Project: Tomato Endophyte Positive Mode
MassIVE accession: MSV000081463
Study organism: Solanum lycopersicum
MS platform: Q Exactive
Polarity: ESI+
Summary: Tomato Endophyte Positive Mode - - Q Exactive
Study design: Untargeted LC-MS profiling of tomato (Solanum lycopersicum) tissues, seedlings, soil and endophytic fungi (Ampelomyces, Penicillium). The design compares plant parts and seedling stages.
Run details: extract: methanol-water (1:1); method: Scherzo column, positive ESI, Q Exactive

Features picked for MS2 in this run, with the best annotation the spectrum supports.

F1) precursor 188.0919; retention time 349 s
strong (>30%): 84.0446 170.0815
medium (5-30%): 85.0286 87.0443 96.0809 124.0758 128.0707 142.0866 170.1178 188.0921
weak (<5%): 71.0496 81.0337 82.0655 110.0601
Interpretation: Ion C8H14NO4+, likely [M+H]+ of C8H13NO4; structure open.
Annotated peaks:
- 81.0337 = C5H5O+
- 82.0655 = C5H8N+
- 84.0446 = C4H6NO+
- 85.0286 = C4H5O2+
- 87.0443 = C4H7O2+
- 96.0809 = C6H10N+ loss of C2H4O4
- 110.0601 = C6H8NO+ loss of C2H6O3
- 124.0758 = C7H10NO+ loss of CH2O2 + H2O
- 128.0707 = C6H10NO2+ loss of C2H4O2
- 142.0866 = C7H12NO2+ loss of CH2O2
- 170.0815 = C8H12NO3+ loss of H2O
- 188.0921 = C8H14NO4+ (precursor)

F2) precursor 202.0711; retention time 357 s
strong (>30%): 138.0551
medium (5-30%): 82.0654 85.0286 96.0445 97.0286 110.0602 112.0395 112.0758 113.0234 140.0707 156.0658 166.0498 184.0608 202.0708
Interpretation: Composition C8H12NO5+; not identified further.
Structure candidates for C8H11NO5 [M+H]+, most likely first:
- 0.09 CC(=CC(=O)O)C(=O)NC(C)C(=O)O (in silico)
- 0.03 CC(=CC(=O)NC(C)C(=O)O)C(=O)O (in silico)
- 0.88 not listed
Annotated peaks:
- 82.0654 = C5H8N+
- 85.0286 = C4H5O2+
- 96.0445 = C5H6NO+
- 97.0286 = C5H5O2+
- 110.0602 = C6H8NO+ loss of C2H4O4
- 112.0395 = C5H6NO2+ loss of C3H6O3
- 112.0758 = C6H10NO+ loss of C2H2O4
- 113.0234 = C5H5O3+ loss of C3H7NO2
- 138.0551 = C7H8NO2+ loss of CH2O2 + H2O
- 140.0707 = C7H10NO2+ loss of CH2O3
- 156.0658 = C7H10NO3+ loss of CH2O2
- 166.0498 = C8H8NO3+ loss of 2 H2O
- 184.0608 = C8H10NO4+ loss of H2O
- 202.0708 = C8H12NO5+ (precursor)

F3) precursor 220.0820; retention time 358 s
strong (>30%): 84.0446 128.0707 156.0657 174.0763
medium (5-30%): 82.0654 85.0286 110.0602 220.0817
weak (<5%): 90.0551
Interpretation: Ion C8H14NO6+, likely [M+H]+ of C8H13NO6; structure open. Likely class: Carboxylic acids and derivatives.
Structure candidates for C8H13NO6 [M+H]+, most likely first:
- 0.34 2-(1-carboxyethylamino)pentanedioic acid, CC(NC(CCC(=O)O)C(=O)O)C(=O)O
- 0.66 not listed
Annotated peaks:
- 82.0654 = C5H8N+
- 84.0446 = C4H6NO+
- 85.0286 = C4H5O2+
- 90.0551 = C3H8NO2+
- 110.0602 = C6H8NO+
- 128.0707 = C6H10NO2+ loss of C2H4O4
- 156.0657 = C7H10NO3+ loss of CH2O2 + H2O
- 174.0763 = C7H12NO4+ loss of CH2O2
- 220.0817 = C8H14NO6+ (precursor)

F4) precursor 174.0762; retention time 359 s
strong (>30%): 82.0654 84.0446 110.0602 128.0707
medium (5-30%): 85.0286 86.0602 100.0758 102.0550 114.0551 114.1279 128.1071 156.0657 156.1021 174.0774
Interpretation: Composition C7H12NO4+; not identified further. Likely class: Carboxylic acids and derivatives. May be an in-source fragment of F3.
Annotated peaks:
- 82.0654 = C5H8N+ loss of C2H4O4
- 84.0446 = C4H6NO+ loss of C3H6O3
- 85.0286 = C4H5O2+ loss of C3H7NO2
- 86.0602 = C4H8NO+ loss of C3H4O3
- 100.0758 = C5H10NO+ loss of C2H2O3
- 102.0550 = C4H8NO2+ loss of C3H4O2
- 110.0602 = C6H8NO+ loss of CH2O2 + H2O
- 114.0551 = C5H8NO2+ loss of C2H4O2
- 128.0707 = C6H10NO2+ loss of CH2O2
- 156.0657 = C7H10NO3+ loss of H2O
- 174.0774 = C7H12NO4+ (precursor)

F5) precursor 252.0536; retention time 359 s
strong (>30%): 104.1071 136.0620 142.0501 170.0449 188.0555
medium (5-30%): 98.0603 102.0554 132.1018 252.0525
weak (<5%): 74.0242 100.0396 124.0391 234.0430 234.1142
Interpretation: Ion C8H14NO6S+, likely [M+H]+ of C8H13NO6S; structure open. Likely class: Carboxylic acids and derivatives.
Structure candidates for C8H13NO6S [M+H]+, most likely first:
- 0.22 CS(=O)CCC(NC(=O)CC(=O)O)C(=O)O (in silico)
- 0.78 not listed
Annotated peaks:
- 74.0242 = C2H4NO2+
- 98.0603 = C5H8NO+
- 100.0396 = C4H6NO2+
- 102.0554 = C4H8NO2+
- 104.1071 = C5H14NO+
- 132.1018 = C6H14NO2+
- 142.0501 = C6H8NO3+
- 170.0449 = C7H8NO4+ loss of CH6O2S
- 188.0555 = C7H10NO5+ loss of CH4OS
- 252.0525 = C8H14NO6S+ (precursor)

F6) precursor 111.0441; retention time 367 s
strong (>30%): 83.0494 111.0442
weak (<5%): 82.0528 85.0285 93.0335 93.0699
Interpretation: Composition C6H7O2+; not identified further.
Annotated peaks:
- 83.0494 = C5H7O+ loss of CO
- 85.0285 = C4H5O2+ loss of C2H2
- 93.0335 = C6H5O+ loss of H2O
- 111.0442 = C6H7O2+ (precursor)

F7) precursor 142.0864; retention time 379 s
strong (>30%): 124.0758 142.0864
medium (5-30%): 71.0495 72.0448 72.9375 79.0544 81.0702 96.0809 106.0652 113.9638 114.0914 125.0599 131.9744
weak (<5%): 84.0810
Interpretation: Composition C7H12NO2+; not identified further.
Annotated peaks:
- 71.0495 = C4H7O+ loss of C3H5NO
- 72.0448 = C3H6NO+ loss of C4H6O
- 79.0544 = C6H7+ loss of CH5NO2
- 81.0702 = C6H9+ loss of CH3NO2
- 84.0810 = C5H10N+ loss of C2H2O2
- 96.0809 = C6H10N+ loss of CH2O2
- 106.0652 = C7H8N+ loss of 2 H2O
- 114.0914 = C6H12NO+ loss of CO
- 124.0758 = C7H10NO+ loss of H2O
- 125.0599 = C7H9O2+ loss of NH3
- 142.0864 = C7H12NO2+ (precursor)

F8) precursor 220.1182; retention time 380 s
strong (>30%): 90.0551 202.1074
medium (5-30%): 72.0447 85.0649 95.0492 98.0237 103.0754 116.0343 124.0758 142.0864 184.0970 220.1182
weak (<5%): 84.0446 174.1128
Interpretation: Neutral formula C9H17NO5 ([M+H]+); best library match pantothenic acid, SMILES CC(C)(CO)C(O)C(=O)NCCC(=O)O. Belongs to Organic oxygen compounds / Organooxygen compounds.
Annotated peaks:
- 72.0447 = C3H6NO+
- 85.0649 = C5H9O+
- 90.0551 = C3H8NO2+
- 95.0492 = C6H7O+
- 98.0237 = C4H4NO2+
- 103.0754 = C5H11O2+
- 116.0343 = C4H6NO3+
- 124.0758 = C7H10NO+ loss of C2H8O4
- 142.0864 = C7H12NO2+ loss of C2H6O3
- 174.1128 = C8H16NO3+ loss of CH2O2
- 184.0970 = C9H14NO3+ loss of 2 H2O
- 202.1074 = C9H16NO4+ loss of H2O
- 220.1182 = C9H18NO5+ (precursor)

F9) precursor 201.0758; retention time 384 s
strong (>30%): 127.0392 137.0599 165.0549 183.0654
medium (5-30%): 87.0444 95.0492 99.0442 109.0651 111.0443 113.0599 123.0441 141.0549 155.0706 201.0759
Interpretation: Composition C9H13O5+; not identified further.
Annotated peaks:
- 87.0444 = C4H7O2+
- 95.0492 = C6H7O+
- 99.0442 = C5H7O2+
- 109.0651 = C7H9O+ loss of C2H4O4
- 111.0443 = C6H7O2+ loss of C3H6O3
- 113.0599 = C6H9O2+ loss of C3H4O3
- 123.0441 = C7H7O2+ loss of C2H6O3
- 127.0392 = C6H7O3+ loss of C3H6O2
- 137.0599 = C8H9O2+ loss of CH2O2 + H2O
- 141.0549 = C7H9O3+ loss of C2H4O2
- 155.0706 = C8H11O3+ loss of CH2O2
- 165.0549 = C9H9O3+ loss of 2 H2O
- 183.0654 = C9H11O4+ loss of H2O
- 201.0759 = C9H13O5+ (precursor)

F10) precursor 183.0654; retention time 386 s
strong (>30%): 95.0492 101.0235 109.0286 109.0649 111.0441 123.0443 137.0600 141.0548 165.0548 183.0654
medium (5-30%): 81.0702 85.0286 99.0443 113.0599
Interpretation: Composition C9H11O4+; not identified further.
Annotated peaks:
- 81.0702 = C6H9+
- 85.0286 = C4H5O2+ loss of C5H6O2
- 95.0492 = C6H7O+ loss of C3H4O3
- 99.0443 = C5H7O2+ loss of C4H4O2
- 101.0235 = C4H5O3+ loss of C5H6O
- 109.0286 = C6H5O2+ loss of C3H6O2
- 109.0649 = C7H9O+ loss of C2H2O3
- 111.0441 = C6H7O2+ loss of C3H4O2
- 113.0599 = C6H9O2+ loss of C3H2O2
- 123.0443 = C7H7O2+ loss of C2H4O2
- 137.0600 = C8H9O2+ loss of CH2O2
- 141.0548 = C7H9O3+ loss of C2H2O
- 165.0548 = C9H9O3+ loss of H2O
- 183.0654 = C9H11O4+ (precursor)

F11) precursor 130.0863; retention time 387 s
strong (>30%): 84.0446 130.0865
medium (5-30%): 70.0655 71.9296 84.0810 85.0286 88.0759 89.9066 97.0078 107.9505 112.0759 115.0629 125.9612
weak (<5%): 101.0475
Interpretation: Composition C6H12NO2+; not identified further.
Annotated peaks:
- 70.0655 = C4H8N+ loss of C2H4O2
- 84.0446 = C4H6NO+ loss of C2H6O
- 84.0810 = C5H10N+ loss of CH2O2
- 85.0286 = C4H5O2+ loss of C2H7N
- 88.0759 = C4H10NO+ loss of C2H2O
- 112.0759 = C6H10NO+ loss of H2O
- 130.0865 = C6H12NO2+ (precursor)

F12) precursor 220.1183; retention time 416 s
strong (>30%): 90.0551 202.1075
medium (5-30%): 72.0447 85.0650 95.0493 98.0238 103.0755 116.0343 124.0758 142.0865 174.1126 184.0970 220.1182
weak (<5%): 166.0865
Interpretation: [M+H]+, C9H17NO5, CC(C)(CO)C(O)C(=O)NCCC(=O)O, pantothenic acid [level 2]. Compound class: Organooxygen compounds.
Annotated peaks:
- 72.0447 = C3H6NO+
- 85.0650 = C5H9O+
- 90.0551 = C3H8NO2+
- 95.0493 = C6H7O+
- 98.0238 = C4H4NO2+
- 103.0755 = C5H11O2+
- 116.0343 = C4H6NO3+
- 124.0758 = C7H10NO+ loss of C2H8O4
- 142.0865 = C7H12NO2+ loss of C2H6O3
- 166.0865 = C9H12NO2+ loss of 3 H2O
- 174.1126 = C8H16NO3+ loss of CH2O2
- 184.0970 = C9H14NO3+ loss of 2 H2O
- 202.1075 = C9H16NO4+ loss of H2O
- 220.1182 = C9H18NO5+ (precursor)

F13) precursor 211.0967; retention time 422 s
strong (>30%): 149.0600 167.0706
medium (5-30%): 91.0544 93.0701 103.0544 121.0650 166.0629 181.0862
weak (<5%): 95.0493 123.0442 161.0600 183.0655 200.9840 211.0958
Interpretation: Composition C11H15O4+; not identified further.
Annotated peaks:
- 91.0544 = C7H7+
- 93.0701 = C7H9+
- 103.0544 = C8H7+
- 121.0650 = C8H9O+ loss of C3H6O3
- 123.0442 = C7H7O2+ loss of C4H8O2
- 149.0600 = C9H9O2+ loss of C2H6O2
- 161.0600 = C10H9O2+ loss of CH6O2
- 167.0706 = C9H11O3+ loss of C2H4O
- 181.0862 = C10H13O3+ loss of CH2O
- 211.0958 = C11H15O4+ (precursor)

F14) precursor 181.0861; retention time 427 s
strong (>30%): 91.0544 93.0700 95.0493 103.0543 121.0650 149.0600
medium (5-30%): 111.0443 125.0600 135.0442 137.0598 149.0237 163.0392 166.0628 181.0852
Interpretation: Composition C10H13O3+; not identified further.
Annotated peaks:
- 91.0544 = C7H7+ loss of C3H6O3
- 93.0700 = C7H9+ loss of C3H4O3
- 95.0493 = C6H7O+ loss of C4H6O2
- 103.0543 = C8H7+ loss of C2H6O3
- 111.0443 = C6H7O2+ loss of C4H6O
- 121.0650 = C8H9O+ loss of C2H4O2
- 125.0600 = C7H9O2+ loss of C3H4O
- 135.0442 = C8H7O2+ loss of C2H6O
- 137.0598 = C8H9O2+ loss of C2H4O
- 149.0600 = C9H9O2+ loss of CH4O
- 166.0628 = C9H10O3+•
- 181.0852 = C10H13O3+ (precursor)

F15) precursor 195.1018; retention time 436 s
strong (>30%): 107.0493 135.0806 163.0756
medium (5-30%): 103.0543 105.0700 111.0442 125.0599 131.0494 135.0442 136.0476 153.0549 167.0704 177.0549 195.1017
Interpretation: Composition C11H15O3+; not identified further.
Annotated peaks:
- 103.0543 = C8H7+ loss of C3H8O3
- 105.0700 = C8H9+ loss of C3H6O3
- 107.0493 = C7H7O+ loss of C4H8O2
- 111.0442 = C6H7O2+ loss of C5H8O
- 125.0599 = C7H9O2+ loss of C4H6O
- 131.0494 = C9H7O+ loss of C2H8O2
- 135.0442 = C8H7O2+ loss of C3H8O
- 135.0806 = C9H11O+ loss of C2H4O2
- 153.0549 = C8H9O3+ loss of C3H6
- 163.0756 = C10H11O2+ loss of CH4O
- 167.0704 = C9H11O3+ loss of C2H4
- 195.1017 = C11H15O3+ (precursor)

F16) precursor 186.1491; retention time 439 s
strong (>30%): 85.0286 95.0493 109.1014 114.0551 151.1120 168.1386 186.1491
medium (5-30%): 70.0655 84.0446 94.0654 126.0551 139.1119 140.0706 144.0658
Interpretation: Composition C10H20NO2+; not identified further.
Annotated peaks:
- 70.0655 = C4H8N+
- 84.0446 = C4H6NO+
- 85.0286 = C4H5O2+
- 94.0654 = C6H8N+ loss of C4H12O2
- 95.0493 = C6H7O+ loss of C4H13NO
- 109.1014 = C8H13+ loss of C2H7NO2
- 114.0551 = C5H8NO2+ loss of C5H12
- 139.1119 = C9H15O+ loss of CH5NO
- 151.1120 = C10H15O+ loss of H2O + NH3
- 168.1386 = C10H18NO+ loss of H2O
- 186.1491 = C10H20NO2+ (precursor)

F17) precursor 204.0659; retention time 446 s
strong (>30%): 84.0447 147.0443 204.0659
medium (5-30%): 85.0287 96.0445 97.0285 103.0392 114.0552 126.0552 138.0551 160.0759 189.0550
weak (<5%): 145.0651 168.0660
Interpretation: Tentative composition C11H10NO3+.
Annotated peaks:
- 84.0447 = C4H6NO+
- 85.0287 = C4H5O2+
- 96.0445 = C5H6NO+
- 97.0285 = C5H5O2+
- 138.0551 = C7H8NO2+ loss of C4H2O
- 145.0651 = C10H9O+ loss of CHNO2
- 147.0443 = C9H7O2+ loss of C2H3NO
- 160.0759 = C10H10NO+ loss of CO2
- 204.0659 = C11H10NO3+ (precursor)

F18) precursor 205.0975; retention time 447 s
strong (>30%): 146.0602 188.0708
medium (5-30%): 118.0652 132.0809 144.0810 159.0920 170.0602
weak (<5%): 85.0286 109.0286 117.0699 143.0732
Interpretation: C11H12N2O2, seen as [M+H]+. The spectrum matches Tryptophan, NC(Cc1c[nH]c2ccccc12)C(=O)O (MSI level 2).
Annotated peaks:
- 117.0699 = C9H9+ loss of C2H4N2O2
- 118.0652 = C8H8N+ loss of C3H5NO2
- 132.0809 = C9H10N+ loss of C2H3NO2
- 144.0810 = C10H10N+ loss of CH3NO2
- 146.0602 = C9H8NO+ loss of C2H5NO
- 159.0920 = C10H11N2+ tryptophan immonium
- 170.0602 = C11H8NO+ loss of H2O + NH3
- 188.0708 = C11H10NO2+ loss of NH3

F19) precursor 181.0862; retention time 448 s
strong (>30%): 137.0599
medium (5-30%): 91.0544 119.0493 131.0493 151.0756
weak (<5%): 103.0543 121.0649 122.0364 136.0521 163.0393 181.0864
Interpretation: Composition C10H13O3+; not identified further. Likely class: Phenols.
Structure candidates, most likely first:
- 0.05 COc1cc(CCC=O)ccc1O as [M+H]+
- 0.05 1-(4-hydroxy-3-methoxyphenyl)propane-1,3-diol, COc1cc(C(O)CCO)ccc1O as [M+H-H2O]+
- 0.90 not listed
Annotated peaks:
- 91.0544 = C7H7+ loss of C3H6O3
- 119.0493 = C8H7O+ loss of C2H6O2
- 131.0493 = C9H7O+ loss of CH6O2
- 137.0599 = C8H9O2+ loss of C2H4O
- 151.0756 = C9H11O2+ loss of CH2O
- 181.0864 = C10H13O3+ (precursor)

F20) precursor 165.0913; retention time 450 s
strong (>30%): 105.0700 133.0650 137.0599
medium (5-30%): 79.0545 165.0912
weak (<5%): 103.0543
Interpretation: Composition C10H13O2+; not identified further.
Annotated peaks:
- 79.0545 = C6H7+ loss of C4H6O2
- 103.0543 = C8H7+ loss of C2H6O2
- 105.0700 = C8H9+ loss of C2H4O2
- 133.0650 = C9H9O+ loss of CH4O
- 137.0599 = C8H9O2+ loss of C2H4
- 165.0912 = C10H13O2+ (precursor)
